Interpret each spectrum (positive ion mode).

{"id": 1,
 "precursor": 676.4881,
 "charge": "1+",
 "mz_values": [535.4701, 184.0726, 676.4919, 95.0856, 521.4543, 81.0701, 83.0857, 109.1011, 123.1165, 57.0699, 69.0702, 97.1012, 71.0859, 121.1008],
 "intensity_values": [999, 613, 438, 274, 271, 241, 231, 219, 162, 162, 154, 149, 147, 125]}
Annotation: The ion is C36H71NO8P+. (p = 1.00). RT 1618 s.
Peak assignments: 57.0699 C4H9+; 69.0702 C5H9+; 71.0859 C5H11+; 81.0701 C6H9+; 83.0857 C6H11+; 95.0856 C7H11+; 97.1012 C7H13+; 109.1011 C8H13+; 121.1008 C9H13+; 123.1165 C9H15+; 184.0726 C5H15NO4P+; 521.4543 C33H61O4+; 535.4701 C34H63O4+; 676.4919 precursor

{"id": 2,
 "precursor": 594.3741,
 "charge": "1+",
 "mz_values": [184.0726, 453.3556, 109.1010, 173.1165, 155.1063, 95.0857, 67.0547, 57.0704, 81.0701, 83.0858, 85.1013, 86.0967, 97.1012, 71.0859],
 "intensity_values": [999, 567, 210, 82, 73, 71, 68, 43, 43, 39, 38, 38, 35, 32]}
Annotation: The ion is C29H57NO9P+. Likely class: Glycerophospholipids. (p = 1.00). RT 1608 s.
Peak assignments: 57.0704 C4H9+; 67.0547 C5H7+; 81.0701 C6H9+; 95.0857 C7H11+; 109.1010 C8H13+; 155.1063 C9H15O2+; 173.1165 C9H17O3+; 184.0726 C5H15NO4P+; 453.3556 C27H49O5+

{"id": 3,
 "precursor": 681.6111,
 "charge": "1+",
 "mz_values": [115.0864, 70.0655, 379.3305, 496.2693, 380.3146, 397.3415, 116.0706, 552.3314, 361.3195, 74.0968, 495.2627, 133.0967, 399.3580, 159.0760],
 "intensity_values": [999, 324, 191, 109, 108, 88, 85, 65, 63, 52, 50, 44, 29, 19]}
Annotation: C41H81N2O5+; most likely C41H80N2O5 as [M+H]+. No structure assigned. Likely class: Carboxylic acids and derivatives. (p = 0.99). RT 1613 s.
Peak assignments: 70.0655 C4H8N+; 74.0968 C4H12N+; 115.0864 C5H11N2O+; 116.0706 C5H10NO2+; 133.0967 C5H13N2O2+; 379.3305 C23H43N2O2+; 380.3146 C23H42NO3+; 397.3415 C23H45N2O3+
Candidates for C41H80N2O5 [M+H]+, with the chance of each: CCCCCCCCCCCCCCCCCC(=O)OC(CCCCCCCCCCCCCCC)CC(=O)NC(CCCN)C(=O)O 0.43; CCCCCCCCCCCCCCCCCC(=O)OC(CCCCCCCCC)CCCCCCCC(=O)NC(CCCN)C(=O)O 0.06; none of these 0.51

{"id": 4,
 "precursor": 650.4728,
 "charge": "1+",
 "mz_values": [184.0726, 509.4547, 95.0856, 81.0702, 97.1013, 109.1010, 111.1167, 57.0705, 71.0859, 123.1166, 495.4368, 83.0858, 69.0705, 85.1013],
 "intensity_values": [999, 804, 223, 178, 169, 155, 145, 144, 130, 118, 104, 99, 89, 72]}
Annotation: The ion is C34H69NO8P+. Likely class: Glycerophospholipids. (p = 1.00). RT 1601 s.
Peak assignments: 57.0705 C4H9+; 69.0705 C5H9+; 71.0859 C5H11+; 81.0702 C6H9+; 83.0858 C6H11+; 85.1013 C6H13+; 95.0856 C7H11+; 97.1013 C7H13+; 109.1010 C8H13+; 111.1167 C8H15+; 123.1166 C9H15+; 184.0726 C5H15NO4P+; 509.4547 C32H61O4+

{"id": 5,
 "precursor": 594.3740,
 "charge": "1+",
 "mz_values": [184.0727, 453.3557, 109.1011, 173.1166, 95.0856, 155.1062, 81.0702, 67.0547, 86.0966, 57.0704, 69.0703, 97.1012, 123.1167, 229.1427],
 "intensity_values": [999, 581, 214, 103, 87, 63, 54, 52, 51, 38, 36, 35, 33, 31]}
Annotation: The ion is C29H57NO9P+. Likely class: Glycerophospholipids. (p = 1.00). RT 1598 s.
Peak assignments: 67.0547 C5H7+; 81.0702 C6H9+; 86.0966 C5H12N+; 95.0856 C7H11+; 109.1011 C8H13+; 155.1062 C9H15O2+; 173.1166 C9H17O3+; 184.0727 C5H15NO4P+; 453.3557 C27H49O5+

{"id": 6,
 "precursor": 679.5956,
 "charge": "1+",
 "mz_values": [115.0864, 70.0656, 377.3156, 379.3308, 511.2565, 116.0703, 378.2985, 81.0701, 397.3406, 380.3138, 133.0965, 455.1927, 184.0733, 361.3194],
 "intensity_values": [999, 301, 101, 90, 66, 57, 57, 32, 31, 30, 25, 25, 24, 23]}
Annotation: C41H79N2O5+; most likely C41H78N2O5 as [M+H]+. No structure assigned. Likely class: Carboxylic acids and derivatives. (p = 0.96). RT 1615 s.
Peak assignments: 70.0656 C4H8N+; 115.0864 C5H11N2O+; 116.0703 C5H10NO2+; 377.3156 C23H41N2O2+; 378.2985 C23H40NO3+; 379.3308 C23H43N2O2+
Candidates for C41H78N2O5 [M+H]+, with the chance of each: CCCCCCCCC=CCCCCCCCC(=O)OC(CCCCCCCCCCCCCCC)CC(=O)NC(CCCN)C(=O)O (in silico) 0.13; CCCCCCCCC=CCCCCCCCC(=O)OC(CCCCCCCCC)CCCCCCCC(=O)NC(CCCN)C(=O)O 0.06; CCCCCCCCC=CCCCCCCCC(=O)OC(CCCCCC)CCCCCCCCCCC(=O)NC(CCCN)C(=O)O (in silico) 0.03; none of these 0.78

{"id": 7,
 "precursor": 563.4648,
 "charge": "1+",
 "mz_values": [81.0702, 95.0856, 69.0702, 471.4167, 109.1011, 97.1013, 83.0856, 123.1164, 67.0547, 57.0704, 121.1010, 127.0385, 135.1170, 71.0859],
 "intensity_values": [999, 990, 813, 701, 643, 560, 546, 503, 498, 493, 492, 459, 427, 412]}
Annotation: Best ion formula, uncertain: C35H63O5+. (p = 0.79). RT 1613 s.
Peak assignments: 57.0704 C4H9+; 67.0547 C5H7+; 69.0702 C5H9+; 71.0859 C5H11+; 81.0702 C6H9+; 83.0856 C6H11+; 95.0856 C7H11+; 97.1013 C7H13+; 109.1011 C8H13+; 121.1010 C9H13+; 123.1164 C9H15+; 127.0385 C6H7O3+; 135.1170 C10H15+

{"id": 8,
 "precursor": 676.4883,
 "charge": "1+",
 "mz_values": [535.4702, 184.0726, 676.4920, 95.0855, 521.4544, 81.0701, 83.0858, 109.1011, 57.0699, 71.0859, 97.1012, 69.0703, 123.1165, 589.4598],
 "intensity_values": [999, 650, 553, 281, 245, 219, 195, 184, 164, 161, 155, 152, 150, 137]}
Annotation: The ion is C36H71NO8P+. Likely class: Glycerophospholipids. (p = 1.00). RT 1597 s.
Peak assignments: 57.0699 C4H9+; 69.0703 C5H9+; 71.0859 C5H11+; 81.0701 C6H9+; 83.0858 C6H11+; 95.0855 C7H11+; 97.1012 C7H13+; 109.1011 C8H13+; 123.1165 C9H15+; 184.0726 C5H15NO4P+; 521.4544 C33H61O4+; 535.4702 C34H63O4+; 589.4598 C33H66O6P+; 676.4920 precursor

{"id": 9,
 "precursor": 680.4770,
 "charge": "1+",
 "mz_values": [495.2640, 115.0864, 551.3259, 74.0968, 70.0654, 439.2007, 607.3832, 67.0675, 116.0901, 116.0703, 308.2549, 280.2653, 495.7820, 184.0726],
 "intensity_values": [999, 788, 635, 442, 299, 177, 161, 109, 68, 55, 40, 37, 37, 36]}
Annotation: The ion is C42H67NO4P+. Another ion of the same compound would help confirm this. (p = 0.92). RT 1596 s.
Peak assignments: 495.2640 C30H40O4P+; 551.3259 C34H48O4P+

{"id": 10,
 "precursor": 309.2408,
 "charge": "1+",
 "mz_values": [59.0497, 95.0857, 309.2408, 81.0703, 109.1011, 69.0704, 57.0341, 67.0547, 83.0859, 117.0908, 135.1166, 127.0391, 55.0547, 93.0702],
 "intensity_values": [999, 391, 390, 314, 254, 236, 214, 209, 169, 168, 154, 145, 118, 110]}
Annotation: The ion is C19H33O3+. (p = 1.00). RT 1602 s.
Peak assignments: 55.0547 C4H7+; 57.0341 C3H5O+; 59.0497 C3H7O+; 67.0547 C5H7+; 69.0704 C5H9+; 81.0703 C6H9+; 83.0859 C6H11+; 93.0702 C7H9+; 95.0857 C7H11+; 109.1011 C8H13+; 117.0908 C6H13O2+; 127.0391 C6H7O3+; 135.1166 C10H15+; 309.2408 precursor

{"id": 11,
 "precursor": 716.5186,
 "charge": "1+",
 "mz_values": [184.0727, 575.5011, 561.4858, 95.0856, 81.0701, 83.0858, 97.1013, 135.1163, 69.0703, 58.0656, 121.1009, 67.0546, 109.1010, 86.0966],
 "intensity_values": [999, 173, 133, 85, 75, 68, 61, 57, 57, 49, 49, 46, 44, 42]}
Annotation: The ion is C39H75NO8P+. Likely class: Glycerophospholipids. (p = 0.98). RT 1609 s.
Peak assignments: 58.0656 C3H8N+; 67.0546 C5H7+; 69.0703 C5H9+; 81.0701 C6H9+; 83.0858 C6H11+; 86.0966 C5H12N+; 95.0856 C7H11+; 97.1013 C7H13+; 109.1010 C8H13+; 121.1009 C9H13+; 135.1163 C10H15+; 184.0727 C5H15NO4P+; 561.4858 C36H65O4+; 575.5011 C37H67O4+

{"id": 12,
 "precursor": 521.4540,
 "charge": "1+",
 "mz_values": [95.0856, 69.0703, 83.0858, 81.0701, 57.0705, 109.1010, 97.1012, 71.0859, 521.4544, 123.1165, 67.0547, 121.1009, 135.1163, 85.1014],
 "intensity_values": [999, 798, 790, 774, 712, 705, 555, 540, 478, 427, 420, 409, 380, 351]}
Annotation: The ion is C33H61O4+. Likely class: Glycerolipids. (p = 0.99). RT 1617 s.
Peak assignments: 57.0705 C4H9+; 67.0547 C5H7+; 69.0703 C5H9+; 71.0859 C5H11+; 81.0701 C6H9+; 83.0858 C6H11+; 85.1014 C6H13+; 95.0856 C7H11+; 97.1012 C7H13+; 109.1010 C8H13+; 121.1009 C9H13+; 123.1165 C9H15+; 135.1163 C10H15+; 521.4544 precursor

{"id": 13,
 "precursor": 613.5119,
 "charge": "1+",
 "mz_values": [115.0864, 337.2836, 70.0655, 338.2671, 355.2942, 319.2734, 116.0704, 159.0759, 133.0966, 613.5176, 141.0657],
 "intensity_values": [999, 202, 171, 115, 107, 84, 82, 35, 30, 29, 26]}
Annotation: C35H69N2O6+; most likely C35H68N2O6 as [M+H]+. No structure assigned. (p = 0.99). RT 1598 s.
Peak assignments: 70.0655 C4H8N+; 115.0864 C5H11N2O+; 116.0704 C5H10NO2+; 319.2734 C20H35N2O+; 337.2836 C20H37N2O2+; 355.2942 C20H39N2O3+; 613.5176 precursor
Candidates for C35H68N2O6 [M+H]+, with the chance of each: CC(C)CCCCCCCCCC(O)CC(=O)OC(CCCCCCCCCC(C)C)CC(=O)NC(CCCN)C(=O)O (in silico) 0.13; none of these 0.87

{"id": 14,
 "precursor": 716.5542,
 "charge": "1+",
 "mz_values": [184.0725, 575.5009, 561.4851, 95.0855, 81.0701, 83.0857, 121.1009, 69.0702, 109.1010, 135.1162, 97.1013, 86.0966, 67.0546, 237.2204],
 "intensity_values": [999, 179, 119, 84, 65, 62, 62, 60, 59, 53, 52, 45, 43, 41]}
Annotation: [M+H]+ of PC O-32:2, C40H78NO7P (rule-based lipid annotation). RT 1606 s.
Peak assignments: 67.0546 C5H7+; 69.0702 C5H9+; 81.0701 C6H9+; 83.0857 C6H11+; 86.0966 C5H12N+; 95.0855 C7H11+; 97.1013 C7H13+; 109.1010 C8H13+; 121.1009 C9H13+; 135.1162 C10H15+; 184.0725 C5H15NO4P+; 237.2204 C16H29O+; 561.4851 C36H65O4+; 575.5009 C37H67O4+

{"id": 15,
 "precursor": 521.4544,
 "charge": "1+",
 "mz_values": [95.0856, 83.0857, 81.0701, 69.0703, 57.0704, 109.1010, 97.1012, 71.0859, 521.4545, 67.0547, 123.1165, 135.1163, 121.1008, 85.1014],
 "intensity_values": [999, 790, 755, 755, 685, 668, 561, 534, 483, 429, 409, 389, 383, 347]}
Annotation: The ion is C33H61O4+. Likely class: Glycerolipids. (p = 0.99). RT 1594 s.
Peak assignments: 57.0704 C4H9+; 67.0547 C5H7+; 69.0703 C5H9+; 71.0859 C5H11+; 81.0701 C6H9+; 83.0857 C6H11+; 85.1014 C6H13+; 95.0856 C7H11+; 97.1012 C7H13+; 109.1010 C8H13+; 121.1008 C9H13+; 123.1165 C9H15+; 135.1163 C10H15+; 521.4545 precursor

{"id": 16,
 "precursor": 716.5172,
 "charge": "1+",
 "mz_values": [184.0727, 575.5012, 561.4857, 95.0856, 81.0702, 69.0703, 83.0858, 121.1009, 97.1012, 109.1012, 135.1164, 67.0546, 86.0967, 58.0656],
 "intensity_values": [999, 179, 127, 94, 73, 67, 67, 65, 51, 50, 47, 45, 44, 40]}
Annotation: The ion is C39H75NO8P+. Likely class: Glycerophospholipids. (p = 0.98). RT 1619 s.
Peak assignments: 58.0656 C3H8N+; 67.0546 C5H7+; 69.0703 C5H9+; 81.0702 C6H9+; 83.0858 C6H11+; 86.0967 C5H12N+; 95.0856 C7H11+; 97.1012 C7H13+; 109.1012 C8H13+; 121.1009 C9H13+; 135.1164 C10H15+; 184.0727 C5H15NO4P+; 561.4857 C36H65O4+; 575.5012 C37H67O4+

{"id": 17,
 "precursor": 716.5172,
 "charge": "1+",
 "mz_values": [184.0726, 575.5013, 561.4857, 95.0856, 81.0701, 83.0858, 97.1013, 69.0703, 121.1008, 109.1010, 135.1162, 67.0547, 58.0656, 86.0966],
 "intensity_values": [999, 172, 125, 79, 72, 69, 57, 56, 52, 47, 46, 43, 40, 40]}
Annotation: The ion is C39H75NO8P+. (p = 0.98). RT 1598 s.
Peak assignments: 58.0656 C3H8N+; 67.0547 C5H7+; 69.0703 C5H9+; 81.0701 C6H9+; 83.0858 C6H11+; 86.0966 C5H12N+; 95.0856 C7H11+; 97.1013 C7H13+; 109.1010 C8H13+; 121.1008 C9H13+; 135.1162 C10H15+; 184.0726 C5H15NO4P+; 561.4857 C36H65O4+; 575.5013 C37H67O4+

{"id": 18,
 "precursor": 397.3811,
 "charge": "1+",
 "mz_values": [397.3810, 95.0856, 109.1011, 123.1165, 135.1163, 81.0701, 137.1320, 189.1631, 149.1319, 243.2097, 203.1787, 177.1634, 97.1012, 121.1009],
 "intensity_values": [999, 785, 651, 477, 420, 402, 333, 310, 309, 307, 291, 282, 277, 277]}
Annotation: The ion is C29H49+. Likely class: Steroids and steroid derivatives. (p = 0.99). RT 1614 s.
Peak assignments: 81.0701 C6H9+; 95.0856 C7H11+; 97.1012 C7H13+; 109.1011 C8H13+; 121.1009 C9H13+; 123.1165 C9H15+; 135.1163 C10H15+; 137.1320 C10H17+; 149.1319 C11H17+; 177.1634 C13H21+; 189.1631 C14H21+; 203.1787 C15H23+; 243.2097 C18H27+; 397.3810 precursor

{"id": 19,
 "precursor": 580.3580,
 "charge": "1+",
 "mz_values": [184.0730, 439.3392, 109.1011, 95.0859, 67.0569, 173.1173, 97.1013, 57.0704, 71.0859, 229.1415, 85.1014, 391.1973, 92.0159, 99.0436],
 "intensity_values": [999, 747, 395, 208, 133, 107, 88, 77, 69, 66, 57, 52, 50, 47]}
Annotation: The ion is C28H55NO9P+. (p = 0.99). RT 1603 s.
Peak assignments: 57.0704 C4H9+; 71.0859 C5H11+; 85.1014 C6H13+; 95.0859 C7H11+; 97.1013 C7H13+; 99.0436 C5H7O2+; 109.1011 C8H13+; 173.1173 C9H17O3+; 184.0730 C5H15NO4P+

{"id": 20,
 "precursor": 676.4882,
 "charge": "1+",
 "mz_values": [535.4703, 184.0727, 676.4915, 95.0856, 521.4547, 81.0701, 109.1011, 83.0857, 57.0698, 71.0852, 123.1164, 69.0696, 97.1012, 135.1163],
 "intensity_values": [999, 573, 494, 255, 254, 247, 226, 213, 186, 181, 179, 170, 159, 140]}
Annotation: The ion is C36H71NO8P+. Likely class: Glycerophospholipids. (p = 1.00). RT 1607 s.
Peak assignments: 57.0698 C4H9+; 69.0696 C5H9+; 71.0852 C5H11+; 81.0701 C6H9+; 83.0857 C6H11+; 95.0856 C7H11+; 97.1012 C7H13+; 109.1011 C8H13+; 123.1164 C9H15+; 135.1163 C10H15+; 184.0727 C5H15NO4P+; 521.4547 C33H61O4+; 535.4703 C34H63O4+; 676.4915 precursor

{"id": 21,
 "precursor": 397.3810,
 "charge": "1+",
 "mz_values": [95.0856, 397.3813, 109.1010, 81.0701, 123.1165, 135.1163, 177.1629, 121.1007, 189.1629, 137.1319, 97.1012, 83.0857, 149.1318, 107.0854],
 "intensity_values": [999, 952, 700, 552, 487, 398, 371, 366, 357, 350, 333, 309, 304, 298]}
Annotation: The ion is C29H49+. Likely class: Steroids and steroid derivatives. (p = 0.99). RT 1593 s.
Peak assignments: 81.0701 C6H9+; 83.0857 C6H11+; 95.0856 C7H11+; 97.1012 C7H13+; 107.0854 C8H11+; 109.1010 C8H13+; 121.1007 C9H13+; 123.1165 C9H15+; 135.1163 C10H15+; 137.1319 C10H17+; 149.1318 C11H17+; 177.1629 C13H21+; 189.1629 C14H21+; 397.3813 precursor

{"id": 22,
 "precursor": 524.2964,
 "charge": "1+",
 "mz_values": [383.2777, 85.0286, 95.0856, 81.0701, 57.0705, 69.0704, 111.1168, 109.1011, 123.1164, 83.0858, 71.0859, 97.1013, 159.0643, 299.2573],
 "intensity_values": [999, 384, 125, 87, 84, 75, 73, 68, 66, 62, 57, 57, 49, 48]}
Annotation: The ion is C24H47NO9P+. Likely class: Glycerophospholipids. (p = 0.98). RT 1613 s.
Peak assignments: 57.0705 C4H9+; 69.0704 C5H9+; 71.0859 C5H11+; 81.0701 C6H9+; 83.0858 C6H11+; 85.0286 C4H5O2+; 95.0856 C7H11+; 97.1013 C7H13+; 109.1011 C8H13+; 111.1168 C8H15+; 123.1164 C9H15+; 159.0643 C7H11O4+; 299.2573 C18H35O3+; 383.2777 C22H39O5+

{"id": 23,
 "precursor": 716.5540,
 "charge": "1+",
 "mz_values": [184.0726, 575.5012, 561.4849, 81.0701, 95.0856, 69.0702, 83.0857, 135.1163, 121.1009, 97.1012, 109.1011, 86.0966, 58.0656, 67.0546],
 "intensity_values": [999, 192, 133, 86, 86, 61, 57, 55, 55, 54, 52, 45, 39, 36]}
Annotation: [M+H]+ of PC O-32:2, C40H78NO7P (rule-based lipid annotation). Only the total of carbons and double bonds is known. RT 1617 s.
Peak assignments: 69.0702 C5H9+; 81.0701 C6H9+; 83.0857 C6H11+; 86.0966 C5H12N+; 95.0856 C7H11+; 97.1012 C7H13+; 109.1011 C8H13+; 121.1009 C9H13+; 135.1163 C10H15+; 184.0726 C5H15NO4P+; 575.5012 C37H67O4+

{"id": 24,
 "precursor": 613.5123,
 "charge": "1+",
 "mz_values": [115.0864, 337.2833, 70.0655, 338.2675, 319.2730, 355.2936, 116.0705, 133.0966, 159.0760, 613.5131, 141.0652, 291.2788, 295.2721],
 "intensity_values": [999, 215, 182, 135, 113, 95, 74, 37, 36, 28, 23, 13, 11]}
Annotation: C35H69N2O6+; most likely C35H68N2O6 as [M+H]+. No structure assigned. Likely class: Carboxylic acids and derivatives. (p = 0.99). RT 1609 s.
Peak assignments: 70.0655 C4H8N+; 115.0864 C5H11N2O+; 116.0705 C5H10NO2+; 319.2730 C20H35N2O+; 338.2675 C20H36NO3+; 613.5131 precursor
Candidates for C35H68N2O6 [M+H]+, with the chance of each: CC(C)CCCCCCCCCC(O)CC(=O)OC(CCCCCCCCCC(C)C)CC(=O)NC(CCCN)C(=O)O (in silico) 0.13; none of these 0.87

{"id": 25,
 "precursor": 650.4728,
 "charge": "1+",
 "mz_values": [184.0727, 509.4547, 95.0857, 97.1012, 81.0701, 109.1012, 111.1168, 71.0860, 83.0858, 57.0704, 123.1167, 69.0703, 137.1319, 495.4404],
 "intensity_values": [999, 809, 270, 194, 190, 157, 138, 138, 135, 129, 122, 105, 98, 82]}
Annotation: The ion is C34H69NO8P+. Likely class: Glycerophospholipids. (p = 1.00). RT 1612 s.
Peak assignments: 57.0704 C4H9+; 69.0703 C5H9+; 71.0860 C5H11+; 81.0701 C6H9+; 83.0858 C6H11+; 95.0857 C7H11+; 97.1012 C7H13+; 109.1012 C8H13+; 111.1168 C8H15+; 123.1167 C9H15+; 137.1319 C10H17+; 184.0727 C5H15NO4P+; 495.4404 C31H59O4+; 509.4547 C32H61O4+

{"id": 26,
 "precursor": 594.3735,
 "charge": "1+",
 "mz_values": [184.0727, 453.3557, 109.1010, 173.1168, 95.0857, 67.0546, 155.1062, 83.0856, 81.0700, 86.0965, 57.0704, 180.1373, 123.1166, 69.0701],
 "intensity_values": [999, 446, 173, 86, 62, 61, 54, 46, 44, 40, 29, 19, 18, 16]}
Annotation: The ion is C29H57NO9P+. Likely class: Glycerophospholipids. (p = 1.00). RT 1619 s.
Peak assignments: 67.0546 C5H7+; 81.0700 C6H9+; 83.0856 C6H11+; 86.0965 C5H12N+; 95.0857 C7H11+; 109.1010 C8H13+; 155.1062 C9H15O2+; 173.1168 C9H17O3+; 184.0727 C5H15NO4P+; 453.3557 C27H49O5+

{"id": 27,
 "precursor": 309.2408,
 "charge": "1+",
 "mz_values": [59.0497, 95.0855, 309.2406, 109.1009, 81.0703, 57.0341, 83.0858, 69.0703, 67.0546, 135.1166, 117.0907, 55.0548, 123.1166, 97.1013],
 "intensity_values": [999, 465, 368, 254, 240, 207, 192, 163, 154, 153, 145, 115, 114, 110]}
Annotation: The ion is C19H33O3+. (p = 1.00). RT 1612 s.
Peak assignments: 55.0548 C4H7+; 57.0341 C3H5O+; 59.0497 C3H7O+; 67.0546 C5H7+; 69.0703 C5H9+; 81.0703 C6H9+; 83.0858 C6H11+; 95.0855 C7H11+; 97.1013 C7H13+; 109.1009 C8H13+; 117.0907 C6H13O2+; 123.1166 C9H15+; 135.1166 C10H15+; 309.2406 precursor

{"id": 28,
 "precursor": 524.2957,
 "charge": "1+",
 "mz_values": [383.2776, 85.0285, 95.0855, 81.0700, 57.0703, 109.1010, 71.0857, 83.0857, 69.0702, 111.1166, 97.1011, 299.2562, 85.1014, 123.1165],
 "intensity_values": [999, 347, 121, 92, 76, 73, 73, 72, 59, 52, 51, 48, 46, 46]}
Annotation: The ion is C24H47NO9P+. Likely class: Glycerophospholipids. (p = 0.98). RT 1592 s.
Peak assignments: 57.0703 C4H9+; 69.0702 C5H9+; 71.0857 C5H11+; 81.0700 C6H9+; 83.0857 C6H11+; 85.0285 C4H5O2+; 85.1014 C6H13+; 95.0855 C7H11+; 97.1011 C7H13+; 109.1010 C8H13+; 111.1166 C8H15+; 123.1165 C9H15+; 383.2776 C22H39O5+

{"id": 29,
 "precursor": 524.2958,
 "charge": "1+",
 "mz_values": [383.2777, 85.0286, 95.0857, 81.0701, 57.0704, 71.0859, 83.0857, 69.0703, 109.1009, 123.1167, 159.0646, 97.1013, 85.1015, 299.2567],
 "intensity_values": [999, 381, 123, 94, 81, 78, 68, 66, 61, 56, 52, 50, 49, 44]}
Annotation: The ion is C24H47NO9P+. Likely class: Glycerophospholipids. (p = 0.98). RT 1603 s.
Peak assignments: 57.0704 C4H9+; 69.0703 C5H9+; 71.0859 C5H11+; 81.0701 C6H9+; 83.0857 C6H11+; 85.0286 C4H5O2+; 85.1015 C6H13+; 95.0857 C7H11+; 97.1013 C7H13+; 109.1009 C8H13+; 123.1167 C9H15+; 159.0646 C7H11O4+; 299.2567 C18H35O3+; 383.2777 C22H39O5+

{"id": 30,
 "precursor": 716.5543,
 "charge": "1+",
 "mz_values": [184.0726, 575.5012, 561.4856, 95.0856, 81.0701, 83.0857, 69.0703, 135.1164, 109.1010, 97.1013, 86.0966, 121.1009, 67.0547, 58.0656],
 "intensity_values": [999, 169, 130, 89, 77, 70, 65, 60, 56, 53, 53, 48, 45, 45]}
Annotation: [M+H]+ of PC O-32:2, C40H78NO7P (rule-based lipid annotation). Sum composition; the individual chains are not resolved. RT 1594 s.
Peak assignments: 58.0656 C3H8N+; 67.0547 C5H7+; 69.0703 C5H9+; 81.0701 C6H9+; 83.0857 C6H11+; 86.0966 C5H12N+; 95.0856 C7H11+; 97.1013 C7H13+; 109.1010 C8H13+; 121.1009 C9H13+; 135.1164 C10H15+; 184.0726 C5H15NO4P+; 561.4856 C36H65O4+; 575.5012 C37H67O4+

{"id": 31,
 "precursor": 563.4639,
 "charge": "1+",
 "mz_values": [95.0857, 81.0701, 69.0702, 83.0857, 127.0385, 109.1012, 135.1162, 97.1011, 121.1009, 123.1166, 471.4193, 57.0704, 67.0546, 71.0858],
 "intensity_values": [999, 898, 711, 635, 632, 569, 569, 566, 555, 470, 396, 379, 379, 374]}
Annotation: Best ion formula, uncertain: C35H63O5+. (p = 0.79). RT 1592 s.
Peak assignments: 57.0704 C4H9+; 67.0546 C5H7+; 69.0702 C5H9+; 71.0858 C5H11+; 81.0701 C6H9+; 83.0857 C6H11+; 95.0857 C7H11+; 97.1011 C7H13+; 109.1012 C8H13+; 121.1009 C9H13+; 123.1166 C9H15+; 127.0385 C6H7O3+; 135.1162 C10H15+; 471.4193 C32H55O2+

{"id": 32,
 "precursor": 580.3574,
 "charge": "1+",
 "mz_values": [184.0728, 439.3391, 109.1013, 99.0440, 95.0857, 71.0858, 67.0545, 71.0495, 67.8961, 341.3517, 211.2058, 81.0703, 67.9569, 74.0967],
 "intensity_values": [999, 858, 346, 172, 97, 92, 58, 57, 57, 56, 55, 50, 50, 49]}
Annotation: The ion is C28H55NO9P+. Likely class: Glycerophospholipids. (p = 0.99). RT 1615 s.
Peak assignments: 67.0545 C5H7+; 71.0495 C4H7O+; 71.0858 C5H11+; 74.0967 C4H12N+; 81.0703 C6H9+; 95.0857 C7H11+; 99.0440 C5H7O2+; 109.1013 C8H13+; 184.0728 C5H15NO4P+; 211.2058 C14H27O+

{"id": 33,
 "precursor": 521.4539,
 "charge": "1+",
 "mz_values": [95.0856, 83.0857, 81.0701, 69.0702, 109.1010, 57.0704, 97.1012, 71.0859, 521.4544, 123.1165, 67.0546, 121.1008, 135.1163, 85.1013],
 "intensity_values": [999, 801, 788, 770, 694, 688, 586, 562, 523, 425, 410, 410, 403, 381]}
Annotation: The ion is C33H61O4+. Likely class: Glycerolipids. (p = 0.99). RT 1606 s.
Peak assignments: 57.0704 C4H9+; 67.0546 C5H7+; 69.0702 C5H9+; 71.0859 C5H11+; 81.0701 C6H9+; 83.0857 C6H11+; 85.1013 C6H13+; 95.0856 C7H11+; 97.1012 C7H13+; 109.1010 C8H13+; 121.1008 C9H13+; 123.1165 C9H15+; 135.1163 C10H15+; 521.4544 precursor

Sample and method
Sample origin: Cellulophaga lytica
MS platform: Q Exactive Plus
Preparation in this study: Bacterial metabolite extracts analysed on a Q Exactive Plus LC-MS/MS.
Sample metadata: setting: Wadden Sea isolate; material: bacterial metabolite extract
Dataset: microbeMASST submission MPI Bremen
Repository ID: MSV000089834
